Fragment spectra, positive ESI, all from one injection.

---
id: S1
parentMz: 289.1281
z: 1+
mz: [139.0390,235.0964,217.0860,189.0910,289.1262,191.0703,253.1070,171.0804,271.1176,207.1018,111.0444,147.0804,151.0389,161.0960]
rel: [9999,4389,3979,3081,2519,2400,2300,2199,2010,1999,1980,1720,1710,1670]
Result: Likely formula C13H20O7 ([M+H]+, ion C13H21O7+). Confidence 0.96. CE 27.5.
Fragment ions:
  289.1262: precursor
  271.1176: C13H19O6+
  253.1070: C13H17O5+
  235.0964: C13H15O4+
  217.0860: C13H13O3+
  207.1018: C12H15O3+
  191.0703: C11H11O3+
  189.0910: C12H13O2+
  171.0804: C12H11O+
  161.0960: C11H13O+
  151.0389: C8H7O3+
  147.0804: C10H11O+
  139.0390: C7H7O3+
  111.0444: C6H7O2+

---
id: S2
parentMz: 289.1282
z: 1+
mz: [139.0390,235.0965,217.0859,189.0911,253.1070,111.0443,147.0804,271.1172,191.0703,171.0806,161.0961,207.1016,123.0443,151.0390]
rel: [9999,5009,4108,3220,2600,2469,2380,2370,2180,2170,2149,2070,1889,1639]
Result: Likely formula C13H20O7 ([M+H]+, ion C13H21O7+). Confidence 0.96. CE 27.5.
Fragment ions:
  271.1172: C13H19O6+
  253.1070: C13H17O5+
  235.0965: C13H15O4+
  217.0859: C13H13O3+
  207.1016: C12H15O3+
  191.0703: C11H11O3+
  189.0911: C12H13O2+
  171.0806: C12H11O+
  161.0961: C11H13O+
  151.0390: C8H7O3+
  147.0804: C10H11O+
  139.0390: C7H7O3+
  123.0443: C7H7O2+
  111.0443: C6H7O2+

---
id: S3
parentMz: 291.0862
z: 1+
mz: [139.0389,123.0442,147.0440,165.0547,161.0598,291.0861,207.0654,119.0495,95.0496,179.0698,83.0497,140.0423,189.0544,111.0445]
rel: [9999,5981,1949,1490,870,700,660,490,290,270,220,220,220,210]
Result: [M+H]+, C15H14O6, c1cc(C2Oc3cc(O)cc(O)c3CC2O)cc(O)c1O, epicatechin [level 2] Alternative with the same formula: 3`,4,4`,5,7-Pentahydroxyflavan (Oc1cc(O)c2c(c1)OC(c1ccc(O)c(O)c1)CC2O). CE 27.5.
Fragment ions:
  291.0861: precursor
  207.0654: C11H11O4+
  189.0544: C11H9O3+
  179.0698: C10H11O3+
  165.0547: C9H9O3+
  161.0598: C10H9O2+
  147.0440: C9H7O2+
  139.0389: C7H7O3+
  123.0442: C7H7O2+
  119.0495: C8H7O+
  111.0445: C6H7O2+
  95.0496: C6H7O+
  83.0497: C5H7O+

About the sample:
Species named by the depositors: Ardisia japonica
Mass spectrometer: Q Exactive
Study: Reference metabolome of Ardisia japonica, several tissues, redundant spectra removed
